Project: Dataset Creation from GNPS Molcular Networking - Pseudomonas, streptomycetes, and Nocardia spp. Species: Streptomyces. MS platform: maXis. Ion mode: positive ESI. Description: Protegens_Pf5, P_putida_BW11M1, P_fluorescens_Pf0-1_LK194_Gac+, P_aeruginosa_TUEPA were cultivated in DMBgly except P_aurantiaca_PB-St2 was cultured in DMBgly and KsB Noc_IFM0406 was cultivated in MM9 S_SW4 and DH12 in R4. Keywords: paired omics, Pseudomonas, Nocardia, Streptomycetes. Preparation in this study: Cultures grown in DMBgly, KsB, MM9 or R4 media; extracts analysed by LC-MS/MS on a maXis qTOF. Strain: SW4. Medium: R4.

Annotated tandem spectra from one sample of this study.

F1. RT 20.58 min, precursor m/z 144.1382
57.0699:6[C4H9+ loss of C4H9NO] 67.0545:14[C5H7+ loss of C3H11NO] 69.0698:6[C5H9+ loss of C3H9NO] 71.0492:10[C4H7O+ loss of C4H11N] 74.0602:39[C3H8NO+ loss of C5H10] 81.0699:7[C6H9+ loss of C2H9NO] 83.0857:15[C6H11+ loss of C2H7NO] 84.0810:6[C5H10N+ loss of C3H8O] 84.9598:10 85.0648:6[C5H9O+ loss of C3H9N] 86.0601:5[C4H8NO+ loss of C4H10] 88.0755:100[C4H10NO+ loss of C4H8] 89.0801:4 91.0537:4 102.0915:55[C5H12NO+ loss of C3H6] 103.0945:5 109.1004:9[C8H13+ loss of H2O + NH3] 122.0194:4 124.0766:4 142.0855:4 144.1383:36[C8H18NO+ precursor]
Assignment: C8H18NO+; most likely C8H17NO as [M+H]+. No structure assigned. Confidence 0.99.
Candidates for C8H17NO [M+H]+, with the chance of each: 6-methylheptanamide, CC(C)CCCCC(N)=O 5% | Octanamide, CCCCCCCC(N)=O 5% | something else 90%

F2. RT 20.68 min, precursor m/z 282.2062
67.0540:5[C5H7+] 79.0543:3 96.0812:3 109.1014:12[C8H13+ loss of C8H15NO3] 124.0759:100[C7H10NO+ loss of C9H18O2] 125.0790:10 156.1022:19[C8H14NO2+ loss of C8H14O]
Assignment: C16H28NO3+; most likely C16H27NO3 as [M+H]+. No structure assigned. Confidence 0.87.

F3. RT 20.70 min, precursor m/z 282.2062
67.0542:6[C5H7+] 79.0542:3 81.0702:3 109.1014:14[C8H13+ loss of C8H15NO3] 124.0758:100[C7H10NO+ loss of C9H18O2] 125.0790:9 156.1021:20[C8H14NO2+ loss of C8H14O]
Assignment: C16H28NO3+; most likely C16H27NO3 as [M+H]+. No structure assigned. Confidence 0.87.

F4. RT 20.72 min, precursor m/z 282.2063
67.0542:4[C5H7+] 107.0493:4 109.1014:15[C8H13+ loss of C8H15NO3] 124.0759:100[C7H10NO+ loss of C9H18O2] 125.0791:10 156.1022:16[C8H14NO2+ loss of C8H14O]
Assignment: C16H28NO3+; most likely C16H27NO3 as [M+H]+. No structure assigned. Confidence 0.87.

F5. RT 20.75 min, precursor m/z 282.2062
67.0542:6[C5H7+] 79.0543:4 96.0811:3 109.1014:14[C8H13+ loss of C8H15NO3] 124.0758:100[C7H10NO+ loss of C9H18O2] 125.0792:8 156.1021:17[C8H14NO2+ loss of C8H14O]
Assignment: C16H28NO3+; most likely C16H27NO3 as [M+H]+. No structure assigned. Confidence 0.87.

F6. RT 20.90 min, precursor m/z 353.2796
86.0603:6[C4H8NO+] 250.2174:5[C16H28NO+ loss of C4H9NO2] 291.2438:31[C18H31N2O+ loss of C2H6O2] 292.2468:6 335.2697:100[C20H35N2O2+ loss of H2O] 336.2732:25 337.2767:4 353.2806:15[C20H37N2O3+ precursor]
Assignment: C20H37N2O3+; most likely C20H36N2O3 as [M+H]+. No structure assigned. Confidence 0.74.

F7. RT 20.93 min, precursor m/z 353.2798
86.0603:7[C4H8NO+] 250.2171:6[C16H28NO+ loss of C4H9NO2] 291.2437:31[C18H31N2O+ loss of C2H6O2] 292.2470:6 335.2700:100[C20H35N2O2+ loss of H2O] 336.2733:26 353.2806:15[C20H37N2O3+ precursor]
Assignment: C20H37N2O3+; most likely C20H36N2O3 as [M+H]+. No structure assigned. Confidence 0.74.

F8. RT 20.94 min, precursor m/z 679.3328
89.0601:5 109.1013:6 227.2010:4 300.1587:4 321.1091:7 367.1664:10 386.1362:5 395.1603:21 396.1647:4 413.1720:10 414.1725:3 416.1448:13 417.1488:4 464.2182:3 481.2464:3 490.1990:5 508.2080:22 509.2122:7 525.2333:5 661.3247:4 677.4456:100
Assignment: No confident match or formula.
